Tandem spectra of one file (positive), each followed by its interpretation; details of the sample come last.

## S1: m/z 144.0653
51.080/12,58.065/38 C3H8N+ (loss of C3H2O3),59.073/14,72.081/100 C4H10N+ (loss of C2O3),84.044/12 C4H6NO+ (loss of C2H4O2),98.060/22 C5H8NO+ (loss of CH2O2),144.066/51 precursor
Assignment: Ion formula C6H10NO3+; adduct and structure open. Retention 8.8 min. Collision energy 50.

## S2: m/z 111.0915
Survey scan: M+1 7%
42.034/1 C2H4N+ (loss of C4H7N),43.054/1,70.065/20 C4H8N+ (loss of C2H3N),89.931/1,111.092/100 precursor
Assignment: Ion formula C6H11N2+; adduct and structure open. Retention 8.8 min. Collision energy 50.

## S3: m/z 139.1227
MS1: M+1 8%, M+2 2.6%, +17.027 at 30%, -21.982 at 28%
42.034/6 C2H4N+ (loss of C6H11N),59.052/4,70.065/8 C4H8N+ (loss of C4H7N),92.110/12,98.097/11 C6H12N+ (loss of C2H3N),111.092/13 C6H11N2+ (loss of C2H4),139.123/100 precursor
Assignment: Ion formula C8H15N2+; adduct and structure open. Retention 8.8 min. Collision energy 50.

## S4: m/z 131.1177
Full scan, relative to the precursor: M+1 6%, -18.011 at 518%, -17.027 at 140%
44.049/61 C2H6N+ (loss of C4H9NO),57.070/10 C4H9+ (loss of C2H6N2O),86.060/33 C4H8NO+ (loss of C2H7N),88.076/17 C4H10NO+ (loss of C2H5N),90.055/47,131.118/100 precursor
Assignment: Ion formula C6H15N2O+; adduct and structure open. Retention 8.8 min. Collision energy 50.
Possible structures for C6H14N2O [M+H]+ (probability): 1-(dimethylamino)pyrrolidin-3-ol, CN(C)N1CCC(O)C1: 10% | none of these: 90%

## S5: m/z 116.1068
70.065/100 C4H8N+ (loss of C2H6O),72.081/45 C4H10N+ (loss of C2H4O),98.097/11 C6H12N+ (loss of H2O),116.107/12 precursor
Assignment: Ion formula C6H14NO+; adduct and structure open. Retention 8.8 min. Collision energy 50.

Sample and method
Organism or sample type: Homo sapiens (uninfected)
Mass spectrometer: Thermo Orbitrap Exploris 240
Material: red blood cells
Health: uninfected
Time: 12 h
Treatment: vehicle (DMSO)
Run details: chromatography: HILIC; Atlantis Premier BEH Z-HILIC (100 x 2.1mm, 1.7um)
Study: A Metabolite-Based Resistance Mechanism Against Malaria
